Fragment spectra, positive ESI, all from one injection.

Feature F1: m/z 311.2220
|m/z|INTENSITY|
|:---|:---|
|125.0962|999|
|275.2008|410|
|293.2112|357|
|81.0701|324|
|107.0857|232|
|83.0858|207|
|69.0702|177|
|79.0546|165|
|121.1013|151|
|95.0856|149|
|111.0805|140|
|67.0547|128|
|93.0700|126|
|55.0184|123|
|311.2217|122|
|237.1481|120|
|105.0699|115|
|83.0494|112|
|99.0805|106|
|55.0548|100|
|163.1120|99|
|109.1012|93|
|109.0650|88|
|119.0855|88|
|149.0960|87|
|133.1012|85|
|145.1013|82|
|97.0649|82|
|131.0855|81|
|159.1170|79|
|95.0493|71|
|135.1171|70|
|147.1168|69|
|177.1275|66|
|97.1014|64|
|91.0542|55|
The ion is C18H31O4+. Class: Fatty Acyls. Confidence 1.00. Retention time: 210 s.
Fragment ions: 311.2217 precursor; 293.2112 C18H29O3+ (H2O lost); 275.2008 C18H27O2+ (2 H2O lost); 237.1481 C14H21O3+ (C4H10O lost); 177.1275 C12H17O+; 163.1120 C11H15O+; 159.1170 C12H15+; 149.0960 C10H13O+; 147.1168 C11H15+; 145.1013 C11H13+; 135.1171 C10H15+; 133.1012 C10H13+; 131.0855 C10H11+; 125.0962 C8H13O+; 121.1013 C9H13+; 119.0855 C9H11+; 111.0805 C7H11O+; 109.1012 C8H13+; 109.0650 C7H9O+; 107.0857 C8H11+; 105.0699 C8H9+; 99.0805 C6H11O+; 97.1014 C7H13+; 97.0649 C6H9O+; 95.0856 C7H11+; 95.0493 C6H7O+; 93.0700 C7H9+; 91.0542 C7H7+; 83.0858 C6H11+; 83.0494 C5H7O+; 81.0701 C6H9+; 79.0546 C6H7+; 69.0702 C5H9+; 67.0547 C5H7+; 55.0548 C4H7+; 55.0184 C3H3O+

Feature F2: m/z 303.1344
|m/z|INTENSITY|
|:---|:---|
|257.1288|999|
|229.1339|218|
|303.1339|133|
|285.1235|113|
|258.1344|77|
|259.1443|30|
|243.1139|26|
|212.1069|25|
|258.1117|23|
Ion C16H19N2O4+, likely [M+H]+ of C16H18N2O4; structure open. Confidence 0.93. Retention time: 213 s.
Fragment ions: 303.1339 precursor; 285.1235 C16H17N2O3+ (H2O lost); 257.1288 C15H17N2O2+ (CH2O2 lost); 229.1339 C14H17N2O+ (C2H2O3 lost)
Chance of each structure for C16H18N2O4 [M+H]+: 10% C=CC1=C(C)C(=CC2=C(C)C(CCC(=O)O)C(=O)N2)NC1=O; 7% CCC1=C(C)C(=O)NC1=CC1=NC(=O)C(CCC(=O)O)=C1C (in silico); 83% none of these

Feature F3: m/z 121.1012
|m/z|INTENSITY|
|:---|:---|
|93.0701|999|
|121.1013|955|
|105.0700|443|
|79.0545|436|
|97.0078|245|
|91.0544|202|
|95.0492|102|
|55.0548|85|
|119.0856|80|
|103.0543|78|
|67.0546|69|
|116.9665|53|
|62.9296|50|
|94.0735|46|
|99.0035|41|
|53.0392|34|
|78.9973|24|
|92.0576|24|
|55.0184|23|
The ion is C9H13+. Possibly formed in the source. Confidence 1.00. Retention time: 214 s.
Fragment ions: 121.1013 precursor; 105.0700 C8H9+ (CH4 lost); 93.0701 C7H9+ (C2H4 lost); 91.0544 C7H7+ (C2H6 lost); 79.0545 C6H7+ (C3H6 lost); 67.0546 C5H7+ (C4H6 lost); 55.0548 C4H7+ (C5H6 lost)

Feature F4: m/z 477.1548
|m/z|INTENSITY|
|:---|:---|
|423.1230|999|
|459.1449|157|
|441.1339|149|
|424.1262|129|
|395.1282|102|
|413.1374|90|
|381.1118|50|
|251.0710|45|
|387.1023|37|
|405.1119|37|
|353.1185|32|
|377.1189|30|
Ion C27H25O8+, likely [M+H]+ of C27H24O8; structure open. Confidence 0.90. Retention time: 215 s.
Fragment ions: 459.1449 C27H23O7+ (H2O lost); 441.1339 C27H21O6+ (2 H2O lost); 423.1230 C27H19O5+ (3 H2O lost); 395.1282 C26H19O4+ (CH6O4 lost); 381.1118 C25H17O4+ (C2H8O4 lost); 251.0710 C16H11O3+

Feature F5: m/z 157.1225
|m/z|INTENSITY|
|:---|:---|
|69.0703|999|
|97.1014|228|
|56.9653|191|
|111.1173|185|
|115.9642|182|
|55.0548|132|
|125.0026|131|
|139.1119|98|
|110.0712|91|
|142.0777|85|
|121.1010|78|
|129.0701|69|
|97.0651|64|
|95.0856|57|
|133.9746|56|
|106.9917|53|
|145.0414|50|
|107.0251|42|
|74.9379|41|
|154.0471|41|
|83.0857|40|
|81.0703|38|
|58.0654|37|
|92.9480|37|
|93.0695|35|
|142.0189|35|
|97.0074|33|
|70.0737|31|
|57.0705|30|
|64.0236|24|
Ion C9H17O2+, likely [M+H]+ of C9H16O2; structure open. Confidence 0.98. Retention time: 216 s.
Fragment ions: 139.1119 C9H15O+ (H2O lost); 121.1010 C9H13+ (2 H2O lost); 111.1173 C8H15+ (CH2O2 lost); 97.1014 C7H13+ (C2H4O2 lost); 97.0651 C6H9O+ (C3H8O lost); 95.0856 C7H11+ (C2H6O2 lost); 83.0857 C6H11+ (C3H6O2 lost); 69.0703 C5H9+ (C4H8O2 lost); 55.0548 C4H7+

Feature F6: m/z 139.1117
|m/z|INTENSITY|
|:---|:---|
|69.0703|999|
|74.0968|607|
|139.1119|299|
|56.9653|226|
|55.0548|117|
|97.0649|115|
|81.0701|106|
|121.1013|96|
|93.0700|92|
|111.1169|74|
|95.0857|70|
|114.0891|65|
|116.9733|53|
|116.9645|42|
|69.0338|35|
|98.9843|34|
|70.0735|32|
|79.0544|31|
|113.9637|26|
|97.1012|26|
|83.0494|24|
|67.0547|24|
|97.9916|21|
The ion is C9H15O+. Confidence 1.00. Retention time: 217 s.
Fragment ions: 139.1119 precursor; 121.1013 C9H13+ (H2O lost); 111.1169 C8H15+ (CO lost); 97.0649 C6H9O+ (C3H6 lost); 95.0857 C7H11+ (C2H4O lost); 93.0700 C7H9+ (C2H6O lost); 81.0701 C6H9+ (C3H6O lost); 69.0703 C5H9+ (C4H6O lost); 55.0548 C4H7+ (C5H8O lost)
Chance of each structure: 5% Trans,cis-2,6-Nonadienal, CCC=CCCC=CC=O as [M+H]+; 5% 4-Hydroxynonenal, CCCCCC(O)C=CC=O as [M+H-H2O]+; 3% 2-prop-2-enylcyclohexan-1-one, C=CCC1CCCCC1=O as [M+H]+; 87% none of these

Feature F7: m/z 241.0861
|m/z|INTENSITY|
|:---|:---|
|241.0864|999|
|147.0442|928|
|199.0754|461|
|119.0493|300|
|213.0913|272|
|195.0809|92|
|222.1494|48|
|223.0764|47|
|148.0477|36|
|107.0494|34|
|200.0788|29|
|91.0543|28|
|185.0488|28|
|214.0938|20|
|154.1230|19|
Ion C15H13O3+, likely [M+H]+ of C15H12O3; structure open. Confidence 0.79. Retention time: 218 s.
Fragment ions: 241.0864 precursor; 223.0764 C15H11O2+ (H2O lost); 213.0913 C14H13O2+ (CO lost); 199.0754 C13H11O2+ (C2H2O lost); 195.0809 C14H11O+ (CH2O2 lost); 147.0442 C9H7O2+ (C6H6O lost); 119.0493 C8H7O+
Chance of each structure for C15H12O3 [M+H]+: 6% 2,3-bis(4-hydroxyphenyl)prop-2-enal, O=CC(=Cc1ccc(O)cc1)c1ccc(O)cc1; 3% 3,3-bis(4-hydroxyphenyl)prop-2-enal, O=CC=C(c1ccc(O)cc1)c1ccc(O)cc1; 3% 3-(4-hydroxyphenyl)-1H-isochromen-7-ol, Oc1ccc(C2=Cc3ccc(O)cc3CO2)cc1; 88% none of these

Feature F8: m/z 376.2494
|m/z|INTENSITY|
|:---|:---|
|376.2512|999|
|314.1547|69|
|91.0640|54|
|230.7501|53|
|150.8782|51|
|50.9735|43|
Not annotated. Retention time: 218 s.

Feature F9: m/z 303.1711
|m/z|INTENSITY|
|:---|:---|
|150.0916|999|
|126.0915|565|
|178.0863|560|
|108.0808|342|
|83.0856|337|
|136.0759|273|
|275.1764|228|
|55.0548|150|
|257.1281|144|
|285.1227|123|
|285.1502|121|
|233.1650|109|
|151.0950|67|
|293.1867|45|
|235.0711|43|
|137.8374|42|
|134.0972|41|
The ion is C17H23N2O3+. Confidence 0.99. Retention time: 220 s.
Fragment ions: 275.1764 C16H23N2O2+ (CO lost); 257.1281 C15H17N2O2+ (C2H6O lost); 233.1650 C14H21N2O+ (C3H2O2 lost); 178.0863 C10H12NO2+; 150.0916 C9H12NO+; 136.0759 C8H10NO+; 134.0972 C9H12N+; 126.0915 C7H12NO+; 108.0808 C7H10N+; 83.0856 C6H11+; 55.0548 C4H7+

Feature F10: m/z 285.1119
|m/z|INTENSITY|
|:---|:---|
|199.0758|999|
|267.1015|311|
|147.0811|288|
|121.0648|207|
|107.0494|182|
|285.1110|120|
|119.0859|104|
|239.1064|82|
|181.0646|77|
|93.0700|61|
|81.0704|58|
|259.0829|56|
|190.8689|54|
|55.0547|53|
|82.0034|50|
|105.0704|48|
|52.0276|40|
The ion is C17H17O4+. Confidence 1.00. Retention time: 223 s.
Fragment ions: 285.1110 precursor; 267.1015 C17H15O3+ (H2O lost); 239.1064 C16H15O2+ (CH2O2 lost); 199.0758 C13H11O2+ (C4H6O2 lost); 181.0646 C13H9O+; 147.0811 C10H11O+; 121.0648 C8H9O+; 119.0859 C9H11+; 107.0494 C7H7O+; 105.0704 C8H9+; 93.0700 C7H9+; 81.0704 C6H9+; 55.0547 C4H7+

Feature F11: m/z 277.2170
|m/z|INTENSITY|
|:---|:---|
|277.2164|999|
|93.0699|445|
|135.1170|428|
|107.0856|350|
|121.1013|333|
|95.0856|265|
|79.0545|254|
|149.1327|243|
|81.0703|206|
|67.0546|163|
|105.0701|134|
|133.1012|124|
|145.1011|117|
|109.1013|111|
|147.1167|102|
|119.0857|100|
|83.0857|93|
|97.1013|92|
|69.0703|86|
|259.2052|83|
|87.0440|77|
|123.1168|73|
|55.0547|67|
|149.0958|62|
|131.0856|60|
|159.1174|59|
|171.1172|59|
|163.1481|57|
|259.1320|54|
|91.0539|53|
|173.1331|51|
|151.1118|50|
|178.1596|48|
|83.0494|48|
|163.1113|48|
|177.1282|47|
The ion is C18H29O2+. Confidence 1.00. Retention time: 224 s.
Fragment ions: 277.2164 precursor; 259.2052 C18H27O+ (H2O lost); 177.1282 C12H17O+; 173.1331 C13H17+; 163.1481 C12H19+; 163.1113 C11H15O+; 159.1174 C12H15+; 151.1118 C10H15O+; 149.1327 C11H17+; 149.0958 C10H13O+; 147.1167 C11H15+; 145.1011 C11H13+; 135.1170 C10H15+; 133.1012 C10H13+; 131.0856 C10H11+; 123.1168 C9H15+; 121.1013 C9H13+; 119.0857 C9H11+; 109.1013 C8H13+; 107.0856 C8H11+; 105.0701 C8H9+; 97.1013 C7H13+; 95.0856 C7H11+; 93.0699 C7H9+; 91.0539 C7H7+; 87.0440 C4H7O2+; 83.0857 C6H11+; 83.0494 C5H7O+; 81.0703 C6H9+; 79.0545 C6H7+; 69.0703 C5H9+; 67.0546 C5H7+; 55.0547 C4H7+

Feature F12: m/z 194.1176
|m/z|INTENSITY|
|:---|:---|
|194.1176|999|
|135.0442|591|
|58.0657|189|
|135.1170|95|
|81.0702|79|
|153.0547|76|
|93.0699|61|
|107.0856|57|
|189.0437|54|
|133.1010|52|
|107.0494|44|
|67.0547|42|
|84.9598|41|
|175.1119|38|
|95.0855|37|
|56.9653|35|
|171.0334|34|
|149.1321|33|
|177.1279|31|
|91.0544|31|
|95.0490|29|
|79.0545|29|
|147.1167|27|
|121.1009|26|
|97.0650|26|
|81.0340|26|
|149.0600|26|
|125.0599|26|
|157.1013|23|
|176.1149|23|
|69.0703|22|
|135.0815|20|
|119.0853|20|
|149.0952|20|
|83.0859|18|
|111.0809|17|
The ion is C11H16NO2+. Confidence 1.00. Retention time: 224 s.
Fragment ions: 194.1176 precursor; 149.0600 C9H9O2+ (C2H7N lost); 135.1170 C10H15+ (CHNO2 lost); 135.0442 C8H7O2+ (C3H9N lost); 133.1010 C10H13+ (CH3NO2 lost); 125.0599 C7H9O2+ (C4H7N lost); 121.1009 C9H13+ (C2H3NO2 lost); 107.0856 C8H11+ (C3H5NO2 lost); 107.0494 C7H7O+ (C4H9NO lost); 97.0650 C6H9O+ (C5H7NO lost); 95.0855 C7H11+ (C4H5NO2 lost); 95.0490 C6H7O+ (C5H9NO lost); 93.0699 C7H9+; 91.0544 C7H7+; 81.0702 C6H9+; 81.0340 C5H5O+; 79.0545 C6H7+; 67.0547 C5H7+; 58.0657 C3H8N+
Chance of each structure for C11H16NO2 [M]+: 30% (4-carboxyphenyl)methyl-trimethylazanium, C[N+](C)(C)Cc1ccc(C(=O)O)cc1; 70% none of these

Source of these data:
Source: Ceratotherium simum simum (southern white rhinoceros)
Instrument: Q Exactive
Latitude and longitude as deposited: 32.88 N, 117.23 W
Extract: methanol-water (1:1)
Method: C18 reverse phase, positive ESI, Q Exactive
Health: healthy
Setting: zoo
Sex: female
Material: feces
Project: SD Zoo - Rhino fecal samples 2019
Tags: Rhino, fecal
